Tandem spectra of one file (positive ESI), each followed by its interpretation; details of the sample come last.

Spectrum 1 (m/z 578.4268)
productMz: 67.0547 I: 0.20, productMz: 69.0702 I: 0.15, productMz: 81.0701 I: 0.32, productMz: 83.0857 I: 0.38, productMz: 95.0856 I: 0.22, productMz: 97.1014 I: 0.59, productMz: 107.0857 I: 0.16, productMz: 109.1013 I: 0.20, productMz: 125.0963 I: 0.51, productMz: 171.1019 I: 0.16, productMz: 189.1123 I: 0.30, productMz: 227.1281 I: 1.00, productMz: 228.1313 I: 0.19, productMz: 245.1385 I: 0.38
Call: Likely formula C30H56O9 ([M+NH4]+, ion C30H60NO9+). Class: Fatty Acyls. RT 5.3 min.

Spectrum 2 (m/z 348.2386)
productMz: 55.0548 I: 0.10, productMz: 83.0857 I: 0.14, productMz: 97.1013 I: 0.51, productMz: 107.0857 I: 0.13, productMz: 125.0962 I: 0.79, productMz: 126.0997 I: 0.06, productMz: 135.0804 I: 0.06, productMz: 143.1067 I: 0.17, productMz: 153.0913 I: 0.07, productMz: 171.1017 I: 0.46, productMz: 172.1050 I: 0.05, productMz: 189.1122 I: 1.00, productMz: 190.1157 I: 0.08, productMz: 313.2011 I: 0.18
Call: Main product ions: 313.2011 C17H29O5+, 189.1122 C9H17O4+, 171.1017 C9H15O3+, 143.1067 C8H15O2+, 125.0962 C8H13O+, 97.1013 C7H13+. Likely formula C17H30O6 ([M+NH4]+, ion C17H34NO6+). Class: Fatty Acyls. RT 4.2 min.

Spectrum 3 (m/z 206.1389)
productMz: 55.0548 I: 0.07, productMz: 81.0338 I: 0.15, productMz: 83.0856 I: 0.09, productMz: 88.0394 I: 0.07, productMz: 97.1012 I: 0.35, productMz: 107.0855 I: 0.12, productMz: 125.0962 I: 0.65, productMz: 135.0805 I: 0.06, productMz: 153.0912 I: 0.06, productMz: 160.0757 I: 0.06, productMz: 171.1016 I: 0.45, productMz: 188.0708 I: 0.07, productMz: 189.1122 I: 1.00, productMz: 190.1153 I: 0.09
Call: Main product ions: 189.1122 C9H17O4+, 171.1016 C9H15O3+, 125.0962 C8H13O+. The ion is C9H20NO4+. RT 2.9 min.

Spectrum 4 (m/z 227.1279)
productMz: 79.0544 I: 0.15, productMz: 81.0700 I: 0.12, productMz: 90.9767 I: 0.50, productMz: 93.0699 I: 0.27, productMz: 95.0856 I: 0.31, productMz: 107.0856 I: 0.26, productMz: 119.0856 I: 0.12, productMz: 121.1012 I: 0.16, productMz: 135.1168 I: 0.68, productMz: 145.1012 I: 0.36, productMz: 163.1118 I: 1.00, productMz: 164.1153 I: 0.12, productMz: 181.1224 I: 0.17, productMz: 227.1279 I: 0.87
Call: The ion is C12H19O4+. RT 3.4 min.

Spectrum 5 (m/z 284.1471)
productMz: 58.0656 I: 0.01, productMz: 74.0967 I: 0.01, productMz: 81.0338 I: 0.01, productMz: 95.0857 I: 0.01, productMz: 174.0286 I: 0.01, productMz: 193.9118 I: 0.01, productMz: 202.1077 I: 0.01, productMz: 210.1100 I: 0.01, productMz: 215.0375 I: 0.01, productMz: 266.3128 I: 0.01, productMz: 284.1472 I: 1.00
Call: Likely formula C12H23NO5 ([M+Na]+, ion C12H23NNaO5+). Class: Fatty Acyls. This ion alone may not settle the call. RT 1.3 min.

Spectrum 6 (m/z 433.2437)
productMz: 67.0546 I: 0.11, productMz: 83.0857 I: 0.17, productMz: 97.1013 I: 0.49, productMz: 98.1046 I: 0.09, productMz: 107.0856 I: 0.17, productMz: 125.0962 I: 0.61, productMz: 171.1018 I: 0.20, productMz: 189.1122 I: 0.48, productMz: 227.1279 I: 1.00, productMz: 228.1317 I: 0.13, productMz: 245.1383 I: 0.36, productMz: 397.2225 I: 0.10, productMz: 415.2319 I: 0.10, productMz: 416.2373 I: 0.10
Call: Tentative composition C21H37O9+. RT 3.9 min.

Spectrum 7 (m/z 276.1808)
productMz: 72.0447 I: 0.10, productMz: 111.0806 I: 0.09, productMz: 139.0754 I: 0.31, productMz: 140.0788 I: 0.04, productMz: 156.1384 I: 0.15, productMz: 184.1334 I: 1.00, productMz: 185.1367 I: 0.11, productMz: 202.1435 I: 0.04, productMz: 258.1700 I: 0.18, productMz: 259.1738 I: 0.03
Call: Likely formula C13H25NO5 ([M+H]+, ion C13H26NO5+). Class: Fatty Acyls. RT 2.0 min.
Ranked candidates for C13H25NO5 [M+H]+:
0.19 CN(C)C(=O)CCCCCCC(=O)OCC(O)CO (in silico)
0.81 something else

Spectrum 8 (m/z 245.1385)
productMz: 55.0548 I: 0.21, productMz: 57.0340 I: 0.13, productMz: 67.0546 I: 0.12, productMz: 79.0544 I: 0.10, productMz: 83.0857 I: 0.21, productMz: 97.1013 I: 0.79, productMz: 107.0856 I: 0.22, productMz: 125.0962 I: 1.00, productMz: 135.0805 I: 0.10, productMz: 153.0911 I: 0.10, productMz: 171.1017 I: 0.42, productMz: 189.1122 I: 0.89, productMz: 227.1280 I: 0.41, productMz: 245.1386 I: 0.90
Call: The ion is C12H21O5+. RT 2.6 min.

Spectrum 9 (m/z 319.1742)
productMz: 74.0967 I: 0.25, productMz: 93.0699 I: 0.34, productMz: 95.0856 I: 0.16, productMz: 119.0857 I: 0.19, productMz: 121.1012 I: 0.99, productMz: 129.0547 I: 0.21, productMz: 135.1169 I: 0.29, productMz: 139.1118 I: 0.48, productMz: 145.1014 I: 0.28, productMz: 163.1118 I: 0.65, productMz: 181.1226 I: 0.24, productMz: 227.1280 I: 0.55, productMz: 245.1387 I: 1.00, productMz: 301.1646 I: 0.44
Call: Likely formula C15H26O7 ([M+H]+, ion C15H27O7+). RT 2.8 min.

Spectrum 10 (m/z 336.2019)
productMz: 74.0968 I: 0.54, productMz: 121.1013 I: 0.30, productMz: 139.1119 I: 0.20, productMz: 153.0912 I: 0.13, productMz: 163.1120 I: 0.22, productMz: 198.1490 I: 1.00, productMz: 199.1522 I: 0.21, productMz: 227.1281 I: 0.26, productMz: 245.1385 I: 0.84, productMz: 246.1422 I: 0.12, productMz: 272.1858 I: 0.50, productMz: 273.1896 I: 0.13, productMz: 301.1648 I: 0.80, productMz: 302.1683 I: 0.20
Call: The ion is C15H30NO7+. RT 2.8 min.

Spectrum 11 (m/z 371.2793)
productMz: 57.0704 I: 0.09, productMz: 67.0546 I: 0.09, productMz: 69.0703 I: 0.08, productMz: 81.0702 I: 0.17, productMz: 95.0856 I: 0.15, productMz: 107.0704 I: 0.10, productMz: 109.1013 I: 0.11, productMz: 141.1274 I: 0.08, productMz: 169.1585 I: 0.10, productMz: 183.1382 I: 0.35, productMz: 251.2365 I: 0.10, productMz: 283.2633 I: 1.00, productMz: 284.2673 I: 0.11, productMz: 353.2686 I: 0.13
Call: Tentative composition C21H39O5+. RT 5.3 min.

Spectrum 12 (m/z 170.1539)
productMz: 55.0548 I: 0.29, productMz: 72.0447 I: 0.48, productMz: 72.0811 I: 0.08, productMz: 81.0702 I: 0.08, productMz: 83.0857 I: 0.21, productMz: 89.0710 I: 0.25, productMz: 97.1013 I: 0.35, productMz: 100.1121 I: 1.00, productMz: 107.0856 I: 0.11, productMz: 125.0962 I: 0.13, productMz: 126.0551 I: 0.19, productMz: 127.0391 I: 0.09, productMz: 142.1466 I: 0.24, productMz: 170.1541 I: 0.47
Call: The ion is C10H20NO+. Possibly formed in the source. RT 2.9 min.

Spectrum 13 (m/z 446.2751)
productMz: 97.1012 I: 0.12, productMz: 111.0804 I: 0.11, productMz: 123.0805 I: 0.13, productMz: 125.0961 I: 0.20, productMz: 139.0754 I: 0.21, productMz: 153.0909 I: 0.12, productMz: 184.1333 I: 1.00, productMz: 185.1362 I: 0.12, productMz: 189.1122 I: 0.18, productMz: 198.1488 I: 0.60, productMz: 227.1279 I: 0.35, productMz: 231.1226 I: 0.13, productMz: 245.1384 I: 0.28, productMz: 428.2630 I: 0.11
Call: The ion is C22H40NO8+. RT 3.6 min.

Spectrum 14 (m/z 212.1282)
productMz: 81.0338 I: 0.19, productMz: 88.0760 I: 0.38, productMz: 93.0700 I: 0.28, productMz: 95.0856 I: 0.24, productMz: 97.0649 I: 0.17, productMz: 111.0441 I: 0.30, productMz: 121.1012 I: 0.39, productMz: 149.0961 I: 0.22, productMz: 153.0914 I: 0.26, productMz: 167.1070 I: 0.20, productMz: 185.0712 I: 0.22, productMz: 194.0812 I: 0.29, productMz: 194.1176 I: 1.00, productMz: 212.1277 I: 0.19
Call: Peaks explained: 194.1176 C11H16NO2+, 121.1012 C9H13+, 111.0441 C6H7O2+, 88.0760 C4H10NO+. The ion is C11H18NO3+. RT 2.5 min.

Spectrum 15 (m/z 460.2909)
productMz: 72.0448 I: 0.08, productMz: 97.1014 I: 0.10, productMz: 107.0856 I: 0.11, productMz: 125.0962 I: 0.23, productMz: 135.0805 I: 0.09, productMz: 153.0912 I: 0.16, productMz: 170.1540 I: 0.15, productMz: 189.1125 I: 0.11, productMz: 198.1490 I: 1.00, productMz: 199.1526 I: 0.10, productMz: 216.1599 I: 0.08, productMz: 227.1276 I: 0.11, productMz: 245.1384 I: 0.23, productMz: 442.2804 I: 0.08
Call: The ion is C23H42NO8+. Class: Glycerolipids. RT 3.8 min.

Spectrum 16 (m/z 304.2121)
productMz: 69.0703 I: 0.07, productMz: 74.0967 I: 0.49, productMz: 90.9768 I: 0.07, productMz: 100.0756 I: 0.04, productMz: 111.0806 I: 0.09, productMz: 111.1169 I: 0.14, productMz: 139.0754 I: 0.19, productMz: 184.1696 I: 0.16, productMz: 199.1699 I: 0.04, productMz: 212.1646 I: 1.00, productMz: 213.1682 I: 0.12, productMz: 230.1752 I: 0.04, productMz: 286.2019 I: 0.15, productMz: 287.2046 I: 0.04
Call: Likely formula C15H29NO5 ([M+H]+, ion C15H30NO5+). Class: Fatty Acyls. RT 3.0 min.
Ranked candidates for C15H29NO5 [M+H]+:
0.11 CCN(CC)C(=O)CCCCCCC(=O)OCC(O)CO (in silico)
0.89 something else

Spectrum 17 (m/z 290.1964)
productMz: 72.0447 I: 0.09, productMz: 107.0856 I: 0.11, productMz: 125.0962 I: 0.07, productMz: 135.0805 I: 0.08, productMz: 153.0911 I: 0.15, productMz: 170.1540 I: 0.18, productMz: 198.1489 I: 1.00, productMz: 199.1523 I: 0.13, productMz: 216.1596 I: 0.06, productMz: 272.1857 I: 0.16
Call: Likely formula C14H27NO5 ([M+H]+, ion C14H28NO5+). Class: Fatty Acyls. RT 2.7 min.
Ranked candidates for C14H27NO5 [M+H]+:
0.12 CN(C)C(=O)CCCCCCCC(=O)OCC(O)CO (in silico)
0.88 something else

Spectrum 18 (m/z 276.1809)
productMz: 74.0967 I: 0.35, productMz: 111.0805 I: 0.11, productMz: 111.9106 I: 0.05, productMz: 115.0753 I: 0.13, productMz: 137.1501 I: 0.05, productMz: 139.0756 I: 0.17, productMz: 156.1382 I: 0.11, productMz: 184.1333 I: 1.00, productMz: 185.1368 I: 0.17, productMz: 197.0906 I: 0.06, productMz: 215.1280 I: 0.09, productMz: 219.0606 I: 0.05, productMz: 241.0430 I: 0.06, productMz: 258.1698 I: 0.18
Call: Likely formula C13H25NO5 ([M+H]+, ion C13H26NO5+). RT 2.4 min.

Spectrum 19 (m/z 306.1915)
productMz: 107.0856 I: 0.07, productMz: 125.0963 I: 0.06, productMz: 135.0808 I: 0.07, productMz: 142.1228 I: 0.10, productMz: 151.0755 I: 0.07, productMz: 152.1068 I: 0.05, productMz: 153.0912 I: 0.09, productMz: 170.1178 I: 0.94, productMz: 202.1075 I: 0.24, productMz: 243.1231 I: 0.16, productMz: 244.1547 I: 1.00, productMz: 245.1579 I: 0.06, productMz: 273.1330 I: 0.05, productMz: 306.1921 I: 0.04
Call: Main product ions: 244.1547 C12H22NO4+, 202.1075 C9H16NO4+, 170.1178 C9H16NO2+. The ion is C14H28NO6+. RT 1.3 min.

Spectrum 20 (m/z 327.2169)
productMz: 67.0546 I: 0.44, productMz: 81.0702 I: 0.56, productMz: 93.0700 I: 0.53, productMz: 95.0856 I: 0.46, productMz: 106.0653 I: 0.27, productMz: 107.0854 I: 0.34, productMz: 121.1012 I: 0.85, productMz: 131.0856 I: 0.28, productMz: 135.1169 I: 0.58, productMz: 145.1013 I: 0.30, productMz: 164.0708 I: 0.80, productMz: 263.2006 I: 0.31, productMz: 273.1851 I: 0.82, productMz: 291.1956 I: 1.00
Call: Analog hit: FA 18:2;O3 | [M+H-H2O]+ | delta +15.9949 | +O. Ion formula C18H31O5+. The link is tentative. RT 4.2 min.

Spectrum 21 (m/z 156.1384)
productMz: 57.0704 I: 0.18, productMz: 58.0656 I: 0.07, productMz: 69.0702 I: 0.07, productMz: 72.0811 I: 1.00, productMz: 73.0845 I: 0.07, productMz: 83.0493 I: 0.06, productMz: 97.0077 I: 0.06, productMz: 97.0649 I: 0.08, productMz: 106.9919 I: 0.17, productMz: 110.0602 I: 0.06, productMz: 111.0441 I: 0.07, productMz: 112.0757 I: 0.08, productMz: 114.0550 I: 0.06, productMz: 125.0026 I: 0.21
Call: Fragments: 72.0811 C4H10N+, 57.0704 C4H9+. The ion is C9H18NO+. Possibly formed in the source. RT 2.7 min.

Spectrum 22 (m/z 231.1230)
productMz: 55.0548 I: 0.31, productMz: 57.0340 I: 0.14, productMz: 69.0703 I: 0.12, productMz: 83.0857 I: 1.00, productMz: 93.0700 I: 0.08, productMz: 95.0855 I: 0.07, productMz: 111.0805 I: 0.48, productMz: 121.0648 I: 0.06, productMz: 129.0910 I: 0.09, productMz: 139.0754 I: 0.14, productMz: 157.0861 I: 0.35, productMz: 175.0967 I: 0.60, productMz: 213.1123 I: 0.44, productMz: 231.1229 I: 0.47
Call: Level 3: related to the [M+H]+ ion of Suberyl glycine, O=C(O)CCCCCCC(=O)NCC(=O)O, with +CH -N (-0.9952 Da). Likely C11H18O5, observed as [M+H]+. The scaffold is a hypothesis. RT 2.4 min.

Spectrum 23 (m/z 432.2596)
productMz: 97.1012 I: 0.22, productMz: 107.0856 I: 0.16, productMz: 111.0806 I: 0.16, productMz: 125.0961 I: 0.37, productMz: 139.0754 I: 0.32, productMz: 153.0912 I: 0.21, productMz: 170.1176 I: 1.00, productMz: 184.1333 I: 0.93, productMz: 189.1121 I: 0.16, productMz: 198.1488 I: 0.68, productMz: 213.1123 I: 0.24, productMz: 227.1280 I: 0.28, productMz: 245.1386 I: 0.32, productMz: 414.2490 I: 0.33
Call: The ion is C21H38NO8+. RT 3.5 min.

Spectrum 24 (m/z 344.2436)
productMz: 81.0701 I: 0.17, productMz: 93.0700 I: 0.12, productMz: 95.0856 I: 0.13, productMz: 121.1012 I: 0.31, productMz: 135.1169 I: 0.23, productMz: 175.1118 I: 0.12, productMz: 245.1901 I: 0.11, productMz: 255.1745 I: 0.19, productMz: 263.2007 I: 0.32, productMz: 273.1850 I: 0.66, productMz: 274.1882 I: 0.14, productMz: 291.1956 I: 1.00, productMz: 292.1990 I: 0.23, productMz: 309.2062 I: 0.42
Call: Likely formula C18H30O5 ([M+NH4]+, ion C18H34NO5+). RT 4.2 min.

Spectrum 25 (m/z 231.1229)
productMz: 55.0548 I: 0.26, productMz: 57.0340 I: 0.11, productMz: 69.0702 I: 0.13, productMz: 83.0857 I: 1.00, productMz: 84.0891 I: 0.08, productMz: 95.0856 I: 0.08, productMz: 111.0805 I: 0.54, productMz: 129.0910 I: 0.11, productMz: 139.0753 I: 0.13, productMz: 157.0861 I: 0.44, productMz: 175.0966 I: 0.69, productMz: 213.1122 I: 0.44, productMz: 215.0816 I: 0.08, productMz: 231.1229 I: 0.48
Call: The ion is C11H19O5+. RT 2.1 min.

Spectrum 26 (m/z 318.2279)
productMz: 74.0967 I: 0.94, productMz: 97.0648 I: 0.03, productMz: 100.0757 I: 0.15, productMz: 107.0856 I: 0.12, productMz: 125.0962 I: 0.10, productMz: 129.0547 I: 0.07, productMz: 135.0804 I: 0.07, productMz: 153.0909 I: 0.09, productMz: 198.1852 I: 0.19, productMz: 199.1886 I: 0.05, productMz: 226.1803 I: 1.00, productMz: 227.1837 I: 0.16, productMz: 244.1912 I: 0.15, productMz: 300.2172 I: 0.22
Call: Likely formula C16H31NO5 ([M+H]+, ion C16H32NO5+). RT 3.2 min.
Ranked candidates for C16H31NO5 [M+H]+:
0.11 CCN(CC)C(=O)CCCCCCCC(=O)OCC(O)CO (in silico)
0.89 something else

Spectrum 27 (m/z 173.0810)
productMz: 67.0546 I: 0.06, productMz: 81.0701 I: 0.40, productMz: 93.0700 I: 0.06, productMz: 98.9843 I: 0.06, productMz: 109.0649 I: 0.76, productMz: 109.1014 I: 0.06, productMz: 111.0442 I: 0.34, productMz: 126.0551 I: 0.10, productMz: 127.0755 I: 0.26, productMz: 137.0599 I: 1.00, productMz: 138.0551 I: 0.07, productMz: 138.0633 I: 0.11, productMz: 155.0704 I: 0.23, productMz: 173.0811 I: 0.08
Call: Assigned ions: 137.0599 C8H9O2+, 109.0649 C7H9O+, 81.0701 C6H9+. The ion is C8H13O4+. RT 1.1 min.

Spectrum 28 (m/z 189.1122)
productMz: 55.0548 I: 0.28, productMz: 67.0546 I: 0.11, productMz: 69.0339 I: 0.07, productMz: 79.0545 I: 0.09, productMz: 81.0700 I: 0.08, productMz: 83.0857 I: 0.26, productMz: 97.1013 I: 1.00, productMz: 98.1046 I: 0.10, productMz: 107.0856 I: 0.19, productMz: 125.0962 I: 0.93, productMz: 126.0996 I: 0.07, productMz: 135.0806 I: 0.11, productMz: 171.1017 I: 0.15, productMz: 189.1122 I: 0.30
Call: Assigned ions: 125.0962 C8H13O+, 97.1013 C7H13+. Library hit: Azelaic acid; C9H16O4; [M+H]+; O=C(O)CCCCCCCC(=O)O. Compound class: Lipids and lipid-like molecules / Fatty Acyls. RT 2.9 min.

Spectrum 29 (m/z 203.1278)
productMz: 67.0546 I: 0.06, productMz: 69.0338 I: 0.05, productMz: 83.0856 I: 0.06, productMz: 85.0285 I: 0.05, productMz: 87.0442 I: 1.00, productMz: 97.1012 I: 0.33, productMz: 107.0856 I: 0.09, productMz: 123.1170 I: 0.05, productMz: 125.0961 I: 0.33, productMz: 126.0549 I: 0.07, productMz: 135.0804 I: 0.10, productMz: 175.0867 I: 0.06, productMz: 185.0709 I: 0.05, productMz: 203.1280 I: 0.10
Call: Assigned ions: 97.1012 C7H13+, 87.0442 C4H7O2+. Likely formula C10H18O4 ([M+H]+, ion C10H19O4+). RT 3.6 min.

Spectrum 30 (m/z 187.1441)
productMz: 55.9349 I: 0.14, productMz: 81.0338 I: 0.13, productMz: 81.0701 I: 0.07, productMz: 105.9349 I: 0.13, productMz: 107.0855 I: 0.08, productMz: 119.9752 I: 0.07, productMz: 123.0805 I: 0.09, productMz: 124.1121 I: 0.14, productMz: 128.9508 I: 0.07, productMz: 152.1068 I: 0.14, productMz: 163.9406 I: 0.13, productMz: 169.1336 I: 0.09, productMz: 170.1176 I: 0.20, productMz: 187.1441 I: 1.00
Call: Fragment formulas: 170.1176 C9H16NO2+, 152.1068 C9H14NO+, 124.1121 C8H14N+. The ion is C9H19N2O2+. RT 1.1 min.

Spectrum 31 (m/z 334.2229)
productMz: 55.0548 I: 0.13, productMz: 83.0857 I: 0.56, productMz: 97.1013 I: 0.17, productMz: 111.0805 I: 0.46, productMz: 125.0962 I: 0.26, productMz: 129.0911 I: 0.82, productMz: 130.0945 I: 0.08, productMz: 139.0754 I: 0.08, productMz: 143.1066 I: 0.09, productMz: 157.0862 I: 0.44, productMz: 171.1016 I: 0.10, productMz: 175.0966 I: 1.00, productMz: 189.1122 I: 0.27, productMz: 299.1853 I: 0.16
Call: Assigned ions: 175.0966 C8H15O4+, 129.0911 C7H13O2+, 111.0805 C7H11O+, 83.0857 C6H11+. Likely formula C16H28O6 ([M+NH4]+, ion C16H32NO6+). RT 4.0 min.

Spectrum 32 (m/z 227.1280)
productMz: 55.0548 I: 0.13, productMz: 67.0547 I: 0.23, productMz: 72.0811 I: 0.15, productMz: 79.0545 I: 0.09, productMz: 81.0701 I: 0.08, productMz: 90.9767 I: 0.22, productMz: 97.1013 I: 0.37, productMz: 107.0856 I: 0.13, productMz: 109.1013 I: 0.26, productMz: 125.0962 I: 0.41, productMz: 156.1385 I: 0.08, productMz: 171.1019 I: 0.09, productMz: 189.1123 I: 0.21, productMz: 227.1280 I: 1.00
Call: The ion is C12H19O4+. RT 2.8 min.

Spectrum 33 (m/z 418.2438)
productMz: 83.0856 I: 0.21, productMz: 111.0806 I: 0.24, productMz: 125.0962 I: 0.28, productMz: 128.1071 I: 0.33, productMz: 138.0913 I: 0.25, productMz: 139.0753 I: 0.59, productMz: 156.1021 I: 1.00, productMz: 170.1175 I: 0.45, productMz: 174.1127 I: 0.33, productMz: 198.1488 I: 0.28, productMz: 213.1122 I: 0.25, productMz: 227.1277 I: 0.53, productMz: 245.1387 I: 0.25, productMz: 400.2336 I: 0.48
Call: The ion is C20H36NO8+. RT 3.4 min.

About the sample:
Organism: Homo sapiens
MS platform: Q Exactive
This injection: material: human milk
Tags: Human milk, Breastmilk
